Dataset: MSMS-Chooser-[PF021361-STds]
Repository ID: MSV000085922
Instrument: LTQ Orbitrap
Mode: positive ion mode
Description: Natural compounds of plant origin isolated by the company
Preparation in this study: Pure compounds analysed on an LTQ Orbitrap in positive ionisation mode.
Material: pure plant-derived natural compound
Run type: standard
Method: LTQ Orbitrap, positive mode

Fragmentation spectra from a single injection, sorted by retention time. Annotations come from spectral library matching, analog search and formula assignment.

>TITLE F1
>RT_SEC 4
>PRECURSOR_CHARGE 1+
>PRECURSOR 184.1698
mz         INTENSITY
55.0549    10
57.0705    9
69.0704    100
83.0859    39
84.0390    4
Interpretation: The ion is C11H22NO+. (p = 1.00).
Fragment ions: 55.0549 C4H7+; 57.0705 C4H9+; 69.0704 C5H9+; 83.0859 C6H11+

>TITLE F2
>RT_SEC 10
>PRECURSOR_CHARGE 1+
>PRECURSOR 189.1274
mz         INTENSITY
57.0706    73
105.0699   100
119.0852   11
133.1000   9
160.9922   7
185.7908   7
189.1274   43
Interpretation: The ion is C13H17O+. (p = 0.98).
Fragment ions: 57.0706 C4H9+; 105.0699 C8H9+; 119.0852 C9H11+; 133.1000 C10H13+; 189.1274 precursor

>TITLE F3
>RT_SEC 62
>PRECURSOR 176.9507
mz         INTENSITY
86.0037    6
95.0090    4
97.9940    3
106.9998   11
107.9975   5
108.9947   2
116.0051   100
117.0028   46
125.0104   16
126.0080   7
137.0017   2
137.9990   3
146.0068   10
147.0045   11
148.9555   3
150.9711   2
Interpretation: Unknown.

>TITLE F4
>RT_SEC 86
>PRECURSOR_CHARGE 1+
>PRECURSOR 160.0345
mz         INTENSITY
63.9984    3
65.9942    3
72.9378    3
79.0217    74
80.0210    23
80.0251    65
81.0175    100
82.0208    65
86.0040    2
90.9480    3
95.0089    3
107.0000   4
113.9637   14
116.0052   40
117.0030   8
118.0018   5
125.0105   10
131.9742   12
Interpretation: No confident match or formula.

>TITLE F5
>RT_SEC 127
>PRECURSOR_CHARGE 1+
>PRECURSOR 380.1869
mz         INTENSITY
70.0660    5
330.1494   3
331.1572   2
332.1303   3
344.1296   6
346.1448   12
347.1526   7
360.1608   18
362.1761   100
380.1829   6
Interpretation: The ion is C23H26NO4+. (p = 0.99).
Fragment ions: 70.0660 C4H8N+; 346.1448 C22H20NO3+; 362.1761 C23H24NO3+; 380.1829 precursor

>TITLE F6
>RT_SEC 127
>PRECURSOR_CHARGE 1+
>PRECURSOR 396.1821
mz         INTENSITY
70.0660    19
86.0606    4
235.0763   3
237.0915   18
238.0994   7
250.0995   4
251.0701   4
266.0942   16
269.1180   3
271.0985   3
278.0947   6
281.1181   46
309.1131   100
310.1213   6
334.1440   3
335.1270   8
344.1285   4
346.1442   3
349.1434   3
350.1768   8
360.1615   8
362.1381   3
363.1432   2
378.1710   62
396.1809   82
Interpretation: The ion is C23H26NO5+. Class: Phenanthrenes and derivatives. (p = 1.00).
Fragment ions: 70.0660 C4H8N+; 237.0915 C16H13O2+; 278.0947 C21H12N+; 281.1181 C18H17O3+; 309.1131 C19H17O4+; 310.1213 C22H16NO+; 335.1270 C21H19O4+; 350.1768 C22H24NO3+; 360.1615 C23H22NO3+; 378.1710 C23H24NO4+; 396.1809 precursor

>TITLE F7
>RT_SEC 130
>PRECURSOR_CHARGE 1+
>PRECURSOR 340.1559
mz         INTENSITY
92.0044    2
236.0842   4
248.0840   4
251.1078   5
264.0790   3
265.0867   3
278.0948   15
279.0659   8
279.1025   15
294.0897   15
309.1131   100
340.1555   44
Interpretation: The ion is C20H22NO4+. (p = 0.96).
Fragment ions: 251.1078 C17H15O2+; 279.1025 C18H15O3+; 309.1131 C19H17O4+; 340.1555 precursor

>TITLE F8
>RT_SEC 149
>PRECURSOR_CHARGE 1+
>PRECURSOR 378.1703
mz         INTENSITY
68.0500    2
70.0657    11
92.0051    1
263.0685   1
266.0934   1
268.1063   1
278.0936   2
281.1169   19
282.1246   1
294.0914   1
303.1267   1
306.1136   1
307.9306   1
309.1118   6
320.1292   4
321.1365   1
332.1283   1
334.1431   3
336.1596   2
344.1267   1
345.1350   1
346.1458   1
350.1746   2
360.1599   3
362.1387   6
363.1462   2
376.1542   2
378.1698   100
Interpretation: C23H24NO4+; most likely C23H23NO4 as [M+H]+. No structure assigned. Class: Phenanthrenes and derivatives. (p = 0.98).
Possible structures for C23H23NO4 [M+H]+ (probability): COc1ccc2c3c(c4cc(OC)c(OC)cc4c2c1)CN1CCCC1C3=O (in silico) 0.05; COc1ccc2c3c(c4cc(OC)c(OC)cc4c2c1)CC1CCCN1C3=O 0.04; COc1ccc2c3c(c4cc(OC)c(OC)cc4c2c1)C(=O)N1CCCC1C3 0.04; COc1ccc2c3c(c4cc(OC)c(OC)cc4c2c1)C(=O)C1CCCN1C3 (in silico) 0.03; other 0.84
Fragment ions: 68.0500 C4H6N+; 70.0657 C4H8N+; 281.1169 C18H17O3+; 306.1136 C19H16NO3+; 309.1118 C19H17O4+; 320.1292 C20H18NO3+; 332.1283 C21H18NO3+; 334.1431 C21H20NO3+; 336.1596 C21H22NO3+; 344.1267 C22H18NO3+; 350.1746 C22H24NO3+; 360.1599 C23H22NO3+; 362.1387 C22H20NO4+; 378.1698 precursor

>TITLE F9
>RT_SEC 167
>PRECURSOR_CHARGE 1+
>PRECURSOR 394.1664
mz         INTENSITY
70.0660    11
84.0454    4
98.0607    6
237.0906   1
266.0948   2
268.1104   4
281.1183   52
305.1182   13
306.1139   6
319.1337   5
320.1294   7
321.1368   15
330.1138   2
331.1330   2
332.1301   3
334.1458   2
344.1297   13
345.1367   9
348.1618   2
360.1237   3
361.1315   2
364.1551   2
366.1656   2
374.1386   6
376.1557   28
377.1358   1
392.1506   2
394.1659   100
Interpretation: C23H24NO5+; most likely C23H23NO5 as [M+H]+. No structure assigned. Class: Phenanthrenes and derivatives. (p = 0.96).
Possible structures for C23H23NO5 [M+H]+ (probability): COc1ccc2c3c(c4cc(OC)c(OC)cc4c2c1)CN1C(=O)CCC1C3O 0.35; other 0.65
Fragment ions: 70.0660 C4H8N+; 84.0454 C4H6NO+; 98.0607 C5H8NO+; 281.1183 C18H17O3+; 305.1182 C20H17O3+; 306.1139 C19H16NO3+; 319.1337 C21H19O3+; 320.1294 C20H18NO3+; 330.1138 C21H16NO3+; 332.1301 C21H18NO3+; 344.1297 C22H18NO3+; 360.1237 C22H18NO4+; 376.1557 C23H22NO4+; 394.1659 precursor

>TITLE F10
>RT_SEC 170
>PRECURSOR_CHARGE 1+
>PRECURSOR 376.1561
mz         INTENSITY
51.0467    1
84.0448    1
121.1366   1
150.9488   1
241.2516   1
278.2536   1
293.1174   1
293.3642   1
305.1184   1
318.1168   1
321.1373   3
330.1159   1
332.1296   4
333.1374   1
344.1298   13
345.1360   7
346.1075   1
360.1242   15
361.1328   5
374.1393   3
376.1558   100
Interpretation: The ion is C23H22NO4+. Another ion of the same compound would help confirm this. (p = 0.91).
Fragment ions: 84.0448 C4H6NO+; 293.1174 C19H17O3+; 305.1184 C20H17O3+; 330.1159 C21H16NO3+; 332.1296 C21H18NO3+; 344.1298 C22H18NO3+; 346.1075 C21H16NO4+; 360.1242 C22H18NO4+; 376.1558 precursor

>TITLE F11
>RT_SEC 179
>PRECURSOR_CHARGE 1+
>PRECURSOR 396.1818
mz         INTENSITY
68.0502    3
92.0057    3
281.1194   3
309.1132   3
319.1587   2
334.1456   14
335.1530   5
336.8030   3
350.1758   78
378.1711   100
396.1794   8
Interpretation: C23H26NO5+; most likely C23H25NO5 as [M+H]+. No structure assigned. (p = 0.89).
Fragment ions: 334.1456 C21H20NO3+; 350.1758 C22H24NO3+; 378.1711 C23H24NO4+; 396.1794 precursor

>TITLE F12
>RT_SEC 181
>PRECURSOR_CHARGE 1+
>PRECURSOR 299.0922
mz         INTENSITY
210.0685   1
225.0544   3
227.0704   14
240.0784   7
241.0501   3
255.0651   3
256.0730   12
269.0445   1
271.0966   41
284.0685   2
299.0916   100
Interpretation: C17H15O5+; most likely C17H14O5 as [M+H]+. No structure assigned. (p = 0.80).
Fragment ions: 225.0544 C14H9O3+; 227.0704 C14H11O3+; 241.0501 C14H9O4+; 255.0651 C15H11O4+; 271.0966 C16H15O4+; 299.0916 precursor

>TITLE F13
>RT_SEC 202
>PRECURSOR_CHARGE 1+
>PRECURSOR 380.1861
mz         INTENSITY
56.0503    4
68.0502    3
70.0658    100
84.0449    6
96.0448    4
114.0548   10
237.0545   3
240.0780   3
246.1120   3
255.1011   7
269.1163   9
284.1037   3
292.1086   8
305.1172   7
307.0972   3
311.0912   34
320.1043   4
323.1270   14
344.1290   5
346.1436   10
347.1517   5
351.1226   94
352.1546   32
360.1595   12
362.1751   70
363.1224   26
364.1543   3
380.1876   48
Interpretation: C23H26NO4+; most likely C23H25NO4 as [M+H]+. No structure assigned. Class: Phenanthrenes and derivatives. (p = 0.93).
Fragment ions: 56.0503 C3H6N+; 70.0658 C4H8N+; 84.0449 C4H6NO+; 114.0548 C5H8NO2+; 255.1011 C16H15O3+; 269.1163 C17H17O3+; 305.1172 C20H17O3+; 323.1270 C20H19O4+; 346.1436 C22H20NO3+; 352.1546 C21H22NO4+; 362.1751 C23H24NO3+; 380.1876 precursor

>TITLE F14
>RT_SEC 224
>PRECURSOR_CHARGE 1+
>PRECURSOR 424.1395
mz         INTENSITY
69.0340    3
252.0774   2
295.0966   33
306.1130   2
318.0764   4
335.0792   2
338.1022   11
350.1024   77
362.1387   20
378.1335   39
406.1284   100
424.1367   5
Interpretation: C23H22NO7+; most likely C23H21NO7 as [M+H]+. No structure assigned. (p = 0.94).
Fragment ions: 295.0966 C18H15O4+; 318.0764 C19H12NO4+; 338.1022 C19H16NO5+; 350.1024 C20H16NO5+; 362.1387 C22H20NO4+; 378.1335 C22H20NO5+; 406.1284 C23H20NO6+; 424.1367 precursor

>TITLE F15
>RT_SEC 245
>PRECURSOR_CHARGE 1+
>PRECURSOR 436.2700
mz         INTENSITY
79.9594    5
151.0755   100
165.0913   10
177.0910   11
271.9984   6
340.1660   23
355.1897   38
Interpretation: Level 2: 4-[(2R,3R)-3-[(3,4-dimethoxyphenyl)methyl]-4-methoxy-2-(methoxymethyl)butyl]-1,2-dimethoxybenzene | C24H34O6 | [M+NH4]+ | COCC(Cc1ccc(OC)c(OC)c1)C(COC)Cc1ccc(OC)c(OC)c1. Compound class: Dibenzylbutane lignans.
Fragment ions: 151.0755 C9H11O2+ from *Cc1ccc(OC)c(OC)c1; 165.0913 C10H13O2+; 177.0910 C11H13O2+; 355.1897 C22H27O4+

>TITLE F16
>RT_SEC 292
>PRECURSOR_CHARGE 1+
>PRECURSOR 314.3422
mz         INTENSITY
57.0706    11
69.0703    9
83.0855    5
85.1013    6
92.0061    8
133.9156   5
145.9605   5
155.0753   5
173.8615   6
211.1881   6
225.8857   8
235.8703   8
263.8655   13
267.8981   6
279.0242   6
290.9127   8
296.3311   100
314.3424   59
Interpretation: C20H44NO+; most likely C20H43NO as [M+H]+. No structure assigned. (p = 0.98).
Possible structures for C20H43NO [M+H]+ (probability): Paecilaminol, CCC(C)CC(C)CCCCCCCCCCC(O)C(C)N 0.43; 3-amino-2-methylnonadecan-4-ol, CCCCCCCCCCCCCCCC(O)C(N)C(C)C 0.06; other 0.51
Fragment ions: 57.0706 C4H9+; 69.0703 C5H9+; 83.0855 C6H11+; 85.1013 C6H13+; 296.3311 C20H42N+; 314.3424 precursor

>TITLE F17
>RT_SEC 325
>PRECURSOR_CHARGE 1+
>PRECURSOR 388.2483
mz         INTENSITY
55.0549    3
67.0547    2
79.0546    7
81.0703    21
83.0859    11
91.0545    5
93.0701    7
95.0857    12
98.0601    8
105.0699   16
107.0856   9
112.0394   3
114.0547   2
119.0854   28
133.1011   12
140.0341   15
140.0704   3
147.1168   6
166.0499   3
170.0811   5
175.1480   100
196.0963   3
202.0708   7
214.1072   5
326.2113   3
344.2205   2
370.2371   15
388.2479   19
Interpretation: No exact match. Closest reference: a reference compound, CC=CC1C=CC2CC(C)CCC2C1(C)C(=O)c1c(O)c(CO)n(C)c1O ([M+H]+ 374.2326), shifted by +14.0157 (+CH2). Formula C23H33NO4, [M+H]+. Most simply one more CH2 (methylated form or homolog), position undetermined. Treat the relationship as a lead only.
Fragment ions: 79.0546 C6H7+; 81.0703 C6H9+; 83.0859 C6H11+; 91.0545 C7H7+; 93.0701 C7H9+; 95.0857 C7H11+; 98.0601 C5H8NO+; 105.0699 C8H9+; 107.0856 C8H11+; 119.0854 C9H11+; 133.1011 C10H13+; 140.0341 C6H6NO3+; 140.0704 C7H10NO2+; 147.1168 C11H15+; 166.0499 C8H8NO3+; 170.0811 C8H12NO3+; 175.1480 C13H19+; 196.0963 C10H14NO3+; 214.1072 C10H16NO4+; 370.2371 C23H32NO3+; 388.2479 precursor

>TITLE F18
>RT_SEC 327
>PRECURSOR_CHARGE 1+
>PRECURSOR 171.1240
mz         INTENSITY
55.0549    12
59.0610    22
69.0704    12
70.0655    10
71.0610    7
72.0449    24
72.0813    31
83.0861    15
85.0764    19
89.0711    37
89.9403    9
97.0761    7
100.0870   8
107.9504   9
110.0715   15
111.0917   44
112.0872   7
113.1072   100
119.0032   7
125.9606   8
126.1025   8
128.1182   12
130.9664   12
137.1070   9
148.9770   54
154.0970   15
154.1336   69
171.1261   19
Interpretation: The ion is C7H15N4O+. (p = 0.95).
Fragment ions: 55.0549 C4H7+; 59.0610 C2H7N2+; 69.0704 C5H9+; 70.0655 C4H8N+; 71.0610 C3H7N2+; 72.0449 C3H6NO+; 72.0813 C4H10N+; 85.0764 C4H9N2+; 89.0711 C3H9N2O+; 97.0761 C5H9N2+; 100.0870 C4H10N3+; 110.0715 C5H8N3+; 111.0917 C6H11N2+; 112.0872 C5H10N3+; 113.1072 C6H13N2+; 126.1025 C6H12N3+; 128.1182 C6H14N3+; 154.0970 C7H12N3O+; 171.1261 precursor

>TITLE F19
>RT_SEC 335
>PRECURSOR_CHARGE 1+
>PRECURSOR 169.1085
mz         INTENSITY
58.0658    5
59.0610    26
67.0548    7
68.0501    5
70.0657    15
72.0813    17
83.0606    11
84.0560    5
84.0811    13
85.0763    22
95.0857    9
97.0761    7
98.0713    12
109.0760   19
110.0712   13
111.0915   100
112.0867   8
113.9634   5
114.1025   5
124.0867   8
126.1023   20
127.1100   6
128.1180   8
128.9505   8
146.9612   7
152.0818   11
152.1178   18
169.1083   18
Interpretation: The ion is C7H13N4O+. (p = 0.98).
Fragment ions: 58.0658 C3H8N+; 59.0610 C2H7N2+; 67.0548 C5H7+; 68.0501 C4H6N+; 70.0657 C4H8N+; 72.0813 C4H10N+; 83.0606 C4H7N2+; 84.0560 C3H6N3+; 84.0811 C5H10N+; 85.0763 C4H9N2+; 97.0761 C5H9N2+; 98.0713 C4H8N3+; 109.0760 C6H9N2+; 110.0712 C5H8N3+; 111.0915 C6H11N2+; 112.0867 C5H10N3+; 114.1025 C5H12N3+; 124.0867 C6H10N3+; 126.1023 C6H12N3+; 152.0818 C7H10N3O+; 169.1083 precursor

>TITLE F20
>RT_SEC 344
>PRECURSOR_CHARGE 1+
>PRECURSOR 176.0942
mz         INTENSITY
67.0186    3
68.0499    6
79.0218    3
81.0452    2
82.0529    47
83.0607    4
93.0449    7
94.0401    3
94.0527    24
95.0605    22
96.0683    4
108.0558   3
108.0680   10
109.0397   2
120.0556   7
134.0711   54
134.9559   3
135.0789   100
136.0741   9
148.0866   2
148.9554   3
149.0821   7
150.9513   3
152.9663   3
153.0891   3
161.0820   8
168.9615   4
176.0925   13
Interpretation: The ion is C8H10N5+. (p = 0.99).
Fragment ions: 68.0499 C4H6N+; 93.0449 C5H5N2+; 95.0605 C5H7N2+; 120.0556 C6H6N3+; 134.0711 C7H8N3+; 149.0821 C7H9N4+; 176.0925 precursor
